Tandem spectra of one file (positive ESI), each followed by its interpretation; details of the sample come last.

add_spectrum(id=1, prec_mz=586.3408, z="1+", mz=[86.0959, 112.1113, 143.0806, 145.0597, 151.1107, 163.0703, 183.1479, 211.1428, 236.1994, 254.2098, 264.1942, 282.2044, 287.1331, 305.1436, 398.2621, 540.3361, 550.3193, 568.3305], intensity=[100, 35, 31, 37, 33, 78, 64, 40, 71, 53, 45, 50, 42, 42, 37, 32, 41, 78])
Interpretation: C27H48N5O9+; most likely C27H47N5O9 as [M+H]+. No structure assigned. Eluted at 355 s.

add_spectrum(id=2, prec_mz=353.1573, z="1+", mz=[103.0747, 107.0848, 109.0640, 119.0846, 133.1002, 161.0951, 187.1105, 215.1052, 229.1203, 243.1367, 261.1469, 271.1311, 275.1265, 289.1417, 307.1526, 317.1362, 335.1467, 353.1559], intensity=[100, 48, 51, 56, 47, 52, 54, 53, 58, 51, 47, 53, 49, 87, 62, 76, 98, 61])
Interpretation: Fragment formulas: 335.1467 C18H23O6+, 317.1362 C18H21O5+, 307.1526 C17H23O5+, 289.1417 C17H21O4+, 229.1203 C15H17O2+, 103.0747 C5H11O2+. C18H25O7+; most likely C18H24O7 as [M+H]+. No structure assigned. Eluted at 347 s.

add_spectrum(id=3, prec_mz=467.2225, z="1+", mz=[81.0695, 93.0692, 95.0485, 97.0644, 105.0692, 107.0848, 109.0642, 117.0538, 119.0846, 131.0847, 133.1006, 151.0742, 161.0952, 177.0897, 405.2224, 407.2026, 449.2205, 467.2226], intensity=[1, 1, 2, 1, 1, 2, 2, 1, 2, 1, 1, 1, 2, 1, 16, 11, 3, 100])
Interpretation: Fragments: 407.2026 C21H26F3N4O+, 405.2224 C22H28F3N4+, 95.0485 C6H7O+. Formula only (level 4): C23H29F3N4O3, [M+H]+. Eluted at 350 s.

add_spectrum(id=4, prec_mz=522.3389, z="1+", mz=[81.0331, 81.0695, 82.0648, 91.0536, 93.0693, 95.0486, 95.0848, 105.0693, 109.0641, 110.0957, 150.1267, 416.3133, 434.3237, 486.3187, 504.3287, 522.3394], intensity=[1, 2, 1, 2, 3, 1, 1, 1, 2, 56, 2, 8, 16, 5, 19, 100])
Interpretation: Fragment formulas: 504.3287 C29H46NO6+, 110.0957 C7H12N+. Composition C29H48NO7+; not identified further. Eluted at 355 s.

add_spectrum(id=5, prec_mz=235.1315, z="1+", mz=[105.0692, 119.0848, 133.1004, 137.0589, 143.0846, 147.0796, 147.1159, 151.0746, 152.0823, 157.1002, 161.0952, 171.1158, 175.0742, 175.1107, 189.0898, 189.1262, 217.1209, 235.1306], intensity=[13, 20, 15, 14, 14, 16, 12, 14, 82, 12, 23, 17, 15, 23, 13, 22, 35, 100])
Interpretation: Fragment formulas: 217.1209 C14H17O2+, 189.1262 C13H17O+, 175.1107 C12H15O+, 171.1158 C13H15+, 161.0952 C11H13O+, 119.0848 C9H11+. C14H19O3+; most likely C14H18O3 as [M+H]+. No structure assigned. Eluted at 337 s.

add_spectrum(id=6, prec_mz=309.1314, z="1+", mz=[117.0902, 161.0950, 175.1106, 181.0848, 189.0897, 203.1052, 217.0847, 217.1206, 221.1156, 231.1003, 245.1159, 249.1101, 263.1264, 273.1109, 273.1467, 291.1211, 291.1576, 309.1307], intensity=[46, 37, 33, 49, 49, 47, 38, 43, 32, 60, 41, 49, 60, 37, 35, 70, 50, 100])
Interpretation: Fragment formulas: 291.1211 C16H19O5+, 231.1003 C14H15O3+. Composition C16H21O6+; not identified further. Eluted at 337 s.

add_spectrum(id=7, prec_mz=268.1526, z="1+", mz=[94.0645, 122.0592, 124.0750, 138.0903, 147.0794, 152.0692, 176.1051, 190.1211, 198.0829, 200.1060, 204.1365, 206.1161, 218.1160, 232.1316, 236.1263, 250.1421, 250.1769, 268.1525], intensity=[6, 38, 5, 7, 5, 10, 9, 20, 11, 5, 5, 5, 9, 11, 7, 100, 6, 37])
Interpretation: Main product ions: 250.1421 C14H20NO3+, 122.0592 C7H8NO+. C14H22NO4+; most likely C14H21NO4 as [M+H]+. No structure assigned. Eluted at 353 s.

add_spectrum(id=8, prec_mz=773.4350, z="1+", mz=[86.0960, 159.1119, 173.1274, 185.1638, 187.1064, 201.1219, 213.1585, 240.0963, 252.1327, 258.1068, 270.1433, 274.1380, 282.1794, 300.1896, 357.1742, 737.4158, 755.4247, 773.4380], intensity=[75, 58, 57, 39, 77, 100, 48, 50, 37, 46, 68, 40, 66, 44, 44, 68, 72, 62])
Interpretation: Assigned ions: 755.4247 C34H59N8O11+, 201.1219 C9H17N2O3+, 187.1064 C8H15N2O3+, 86.0960 C5H12N+. C34H61N8O12+; most likely C34H60N8O12 as [M+H]+. No structure assigned. Class: Carboxylic acids and derivatives. Eluted at 357 s.

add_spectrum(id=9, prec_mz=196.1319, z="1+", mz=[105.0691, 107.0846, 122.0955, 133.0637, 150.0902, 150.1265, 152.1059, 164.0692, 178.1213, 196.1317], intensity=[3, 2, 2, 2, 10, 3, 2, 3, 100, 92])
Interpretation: Fragment formulas: 178.1213 C11H16NO+, 150.0902 C9H12NO+. Composition C11H18NO2+; not identified further. Eluted at 343 s.

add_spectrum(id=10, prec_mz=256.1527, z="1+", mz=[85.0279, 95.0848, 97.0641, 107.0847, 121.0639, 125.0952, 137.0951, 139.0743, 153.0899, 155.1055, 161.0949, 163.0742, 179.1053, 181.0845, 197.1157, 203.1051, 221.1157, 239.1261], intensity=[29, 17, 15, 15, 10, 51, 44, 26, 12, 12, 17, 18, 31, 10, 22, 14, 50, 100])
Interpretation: Peaks explained: 239.1261 C13H19O4+, 221.1157 C13H17O3+, 179.1053 C11H15O2+, 137.0951 C9H13O+, 125.0952 C8H13O+, 85.0279 C4H5O2+. C13H22NO4+; most likely C13H18O4 as [M+NH4]+. No structure assigned. Eluted at 351 s.

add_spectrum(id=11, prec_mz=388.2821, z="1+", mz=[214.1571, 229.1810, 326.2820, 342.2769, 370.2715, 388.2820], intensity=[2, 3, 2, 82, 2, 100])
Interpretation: Composition C24H38NO3+; not identified further. Eluted at 343 s.

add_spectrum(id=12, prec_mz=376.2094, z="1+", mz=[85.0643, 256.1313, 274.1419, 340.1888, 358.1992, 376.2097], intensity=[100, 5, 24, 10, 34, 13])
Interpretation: Composition C21H30NO5+; not identified further. Eluted at 344 s.

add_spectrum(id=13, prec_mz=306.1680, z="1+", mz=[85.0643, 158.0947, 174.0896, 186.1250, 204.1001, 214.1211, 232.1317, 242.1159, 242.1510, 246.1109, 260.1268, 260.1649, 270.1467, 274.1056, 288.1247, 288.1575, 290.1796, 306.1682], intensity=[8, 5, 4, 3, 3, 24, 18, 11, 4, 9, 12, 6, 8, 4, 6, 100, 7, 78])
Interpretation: Fragments: 288.1575 C17H22NO3+, 232.1317 C14H18NO2+, 214.1211 C14H16NO+. Composition C17H24NO4+; not identified further. Eluted at 339 s.
Ranked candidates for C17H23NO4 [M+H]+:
  CCC1C2OC(=O)C(C)C2C2=CC(=O)N3CCCCC1C23O: 0.16
  CCC1C2OC(=O)C(C)C2C23CCN4CCC=CC1(O2)C43O (in silico): 0.07
  CC1=CC(C2CCC3C4C(CCCN23)OC(=O)C4C)OC1=O: 0.06
  CCC1C2=C3N(CCCC2)C(=O)CC3(O)C2C(C)C(=O)OC12: 0.06
  not listed: 0.65

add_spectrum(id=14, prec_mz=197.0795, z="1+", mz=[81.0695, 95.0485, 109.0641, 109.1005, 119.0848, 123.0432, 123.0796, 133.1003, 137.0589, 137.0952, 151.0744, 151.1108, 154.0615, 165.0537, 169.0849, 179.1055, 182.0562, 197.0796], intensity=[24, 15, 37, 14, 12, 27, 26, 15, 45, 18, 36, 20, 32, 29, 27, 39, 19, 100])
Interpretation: Assigned ions: 151.0744 C9H11O2+, 137.0589 C8H9O2+, 109.0641 C7H9O+. Composition C10H13O4+; not identified further. Eluted at 336 s.

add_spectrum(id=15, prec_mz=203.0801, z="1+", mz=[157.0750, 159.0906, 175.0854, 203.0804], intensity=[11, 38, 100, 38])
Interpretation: Fragment formulas: 175.0854 C10H11N2O+, 159.0906 C10H11N2+, 157.0750 C10H9N2+. C11H11N2O2+; most likely C11H10N2O2 as [M+H]+. No structure assigned. Eluted at 338 s.
Ranked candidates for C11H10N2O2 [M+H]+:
  6,7-dimethylquinoxaline-2-carboxylic acid, Cc1cc2ncc(C(=O)O)nc2cc1C: 0.29
  not listed: 0.71

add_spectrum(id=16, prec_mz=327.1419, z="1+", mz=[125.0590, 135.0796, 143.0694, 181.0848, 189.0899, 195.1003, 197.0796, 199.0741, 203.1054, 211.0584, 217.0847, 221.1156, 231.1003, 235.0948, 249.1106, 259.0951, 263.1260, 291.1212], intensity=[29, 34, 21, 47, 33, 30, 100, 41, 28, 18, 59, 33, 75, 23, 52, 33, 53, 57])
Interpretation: Peaks explained: 231.1003 C14H15O3+, 217.0847 C13H13O3+, 197.0796 C10H13O4+. C16H23O7+; most likely C16H22O7 as [M+H]+. No structure assigned. Eluted at 337 s.
Ranked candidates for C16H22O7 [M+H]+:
  COC1=C(OC)C(=O)C(CCC(C)(O)CCC(=O)O)=C(C)C1=O (in silico): 0.13
  Boletunone A, COCC1=CCC2(C)C(O)C3C(C)COC(=O)C3OC2(O)C1=O: 0.04
  not listed: 0.83

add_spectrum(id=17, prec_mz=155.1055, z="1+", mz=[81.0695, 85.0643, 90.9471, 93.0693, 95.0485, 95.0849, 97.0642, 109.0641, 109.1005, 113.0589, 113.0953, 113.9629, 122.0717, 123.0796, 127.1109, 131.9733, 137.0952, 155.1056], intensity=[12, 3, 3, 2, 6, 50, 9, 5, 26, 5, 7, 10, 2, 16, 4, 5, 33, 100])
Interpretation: Peaks explained: 137.0952 C9H13O+, 95.0849 C7H11+. Composition C9H15O2+; not identified further. Class: Lactones. Eluted at 353 s.

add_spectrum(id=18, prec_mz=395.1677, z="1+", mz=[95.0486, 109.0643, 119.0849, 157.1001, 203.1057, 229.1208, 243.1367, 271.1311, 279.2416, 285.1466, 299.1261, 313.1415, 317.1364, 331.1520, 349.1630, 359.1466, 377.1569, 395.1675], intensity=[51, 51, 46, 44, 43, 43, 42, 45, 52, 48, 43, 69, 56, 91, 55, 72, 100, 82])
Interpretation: Fragments: 377.1569 C20H25O7+, 331.1520 C19H23O5+. C20H27O8+; most likely C20H26O8 as [M+H]+. No structure assigned. Eluted at 340 s.
Ranked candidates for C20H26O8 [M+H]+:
  CC1COC2C(O)C34C5CC(C(C)(C)C)C36CC(=O)OC6OC4(C(=O)O5)C12O: 0.06
  CC1COC2CC34C5CC(C(C)(C)C)C36C(OC(=O)C6O)OC4(C(=O)O5)C12O: 0.04
  not listed: 0.90

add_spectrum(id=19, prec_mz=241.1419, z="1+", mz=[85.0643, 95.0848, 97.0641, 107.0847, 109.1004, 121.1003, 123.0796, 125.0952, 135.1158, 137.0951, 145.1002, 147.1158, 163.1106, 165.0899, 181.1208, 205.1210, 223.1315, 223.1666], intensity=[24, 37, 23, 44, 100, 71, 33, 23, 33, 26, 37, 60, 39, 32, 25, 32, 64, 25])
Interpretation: Fragment formulas: 223.1315 C13H19O3+, 163.1106 C11H15O+, 147.1158 C11H15+, 121.1003 C9H13+, 109.1004 C8H13+, 107.0847 C8H11+. Composition C13H21O4+; not identified further. Eluted at 345 s.

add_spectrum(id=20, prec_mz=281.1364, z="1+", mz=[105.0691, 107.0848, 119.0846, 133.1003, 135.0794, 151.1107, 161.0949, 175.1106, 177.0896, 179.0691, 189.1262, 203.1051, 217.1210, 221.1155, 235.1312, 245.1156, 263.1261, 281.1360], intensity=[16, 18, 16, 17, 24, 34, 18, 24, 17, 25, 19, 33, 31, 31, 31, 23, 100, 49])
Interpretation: Main product ions: 263.1261 C15H19O4+, 235.1312 C14H19O3+, 203.1051 C13H15O2+, 151.1107 C10H15O+. C15H21O5+; most likely C15H20O5 as [M+H]+. No structure assigned. Eluted at 349 s.

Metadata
Source given for the study: environmental samples
Instrument: Q Exactive
Study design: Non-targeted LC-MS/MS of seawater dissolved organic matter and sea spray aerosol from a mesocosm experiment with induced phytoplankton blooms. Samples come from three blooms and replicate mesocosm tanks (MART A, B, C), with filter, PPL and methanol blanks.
Extract: PPL solid-phase extraction
Bloom: 3
Setting: BEAST 2018 mesocosm experiment
Material: seawater dissolved organic matter
Data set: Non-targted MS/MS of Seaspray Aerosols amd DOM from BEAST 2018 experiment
